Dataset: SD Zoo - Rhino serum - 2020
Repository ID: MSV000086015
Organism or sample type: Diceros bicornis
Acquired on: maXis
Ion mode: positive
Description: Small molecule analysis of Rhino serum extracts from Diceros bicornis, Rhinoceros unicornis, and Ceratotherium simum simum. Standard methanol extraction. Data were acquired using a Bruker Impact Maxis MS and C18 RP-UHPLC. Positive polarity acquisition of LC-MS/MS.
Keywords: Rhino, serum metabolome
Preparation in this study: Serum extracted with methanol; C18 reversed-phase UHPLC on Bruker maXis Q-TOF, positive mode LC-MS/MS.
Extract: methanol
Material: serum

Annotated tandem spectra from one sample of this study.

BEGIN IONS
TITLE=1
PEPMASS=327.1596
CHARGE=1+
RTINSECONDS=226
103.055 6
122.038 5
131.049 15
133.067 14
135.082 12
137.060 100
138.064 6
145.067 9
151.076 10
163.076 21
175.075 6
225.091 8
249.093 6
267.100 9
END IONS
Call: Composition C20H23O4+; not identified further.
Peaks: 103.055: C8H7+ | 131.049: C9H7O+ | 135.082: C9H11O+ | 137.060: C8H9O2+ | 151.076: C9H11O2+ | 163.076: C10H11O2+ | 249.093: C17H13O2+

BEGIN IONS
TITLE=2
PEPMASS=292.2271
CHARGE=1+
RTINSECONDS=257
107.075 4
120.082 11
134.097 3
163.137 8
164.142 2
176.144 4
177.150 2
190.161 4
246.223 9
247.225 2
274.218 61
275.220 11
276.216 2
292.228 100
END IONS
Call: Composition C18H30NO2+; not identified further.
Peaks: 120.082: C8H10N+ | 134.097: C9H12N+ | 163.137: C11H17N+• | 176.144: C12H18N+ | 190.161: C13H20N+ | 246.223: C17H28N+ | 274.218: C18H28NO+ | 292.228: C18H30NO2+ precursor

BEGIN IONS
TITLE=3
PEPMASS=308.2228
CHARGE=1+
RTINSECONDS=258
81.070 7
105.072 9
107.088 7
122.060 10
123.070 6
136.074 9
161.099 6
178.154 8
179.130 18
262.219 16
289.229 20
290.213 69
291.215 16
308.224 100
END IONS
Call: Composition C18H30NO3+; not identified further.
Peaks: 81.070: C6H9+ | 122.060: C7H8NO+ | 262.219: C17H28NO+ | 290.213: C18H28NO2+ | 308.224: C18H30NO3+ precursor
Ranked candidates for C18H29NO3 [M+H]+: 10% O=C(O)CC1(CN2CC3(CCCCC3)CC2=O)CCCCC1 | 3% 1-hydroxy-12-(5-hydroxy-6-methylpyridin-2-yl)dodecan-6-one, Cc1nc(CCCCCCC(=O)CCCCCO)ccc1O | 87% not listed

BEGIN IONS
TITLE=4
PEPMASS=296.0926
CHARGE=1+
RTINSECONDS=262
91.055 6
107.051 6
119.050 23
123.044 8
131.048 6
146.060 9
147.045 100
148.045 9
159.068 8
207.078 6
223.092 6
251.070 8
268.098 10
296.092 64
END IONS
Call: Best ion formula, uncertain: C17H14NO4+.
Peaks: 91.055: C7H7+ | 107.051: C7H7O+ | 119.050: C8H7O+ | 123.044: C7H7O2+ | 146.060: C9H8NO+ | 147.045: C9H7O2+ | 251.070: C16H11O3+ | 268.098: C16H14NO3+ | 296.092: C17H14NO4+ precursor

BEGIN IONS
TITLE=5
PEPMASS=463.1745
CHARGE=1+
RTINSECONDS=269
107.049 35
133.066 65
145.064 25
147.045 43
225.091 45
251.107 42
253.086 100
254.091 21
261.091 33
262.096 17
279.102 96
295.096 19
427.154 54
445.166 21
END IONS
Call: Composition C27H27O7+; not identified further.
Peaks: 107.049: C7H7O+ | 133.066: C9H9O+ | 147.045: C9H7O2+ | 225.091: C15H13O2+ | 251.107: C17H15O2+ | 253.086: C16H13O3+ | 261.091: C18H13O2+ | 279.102: C18H15O3+ | 295.096: C18H15O4+ | 427.154: C27H23O5+ | 445.166: C27H25O6+
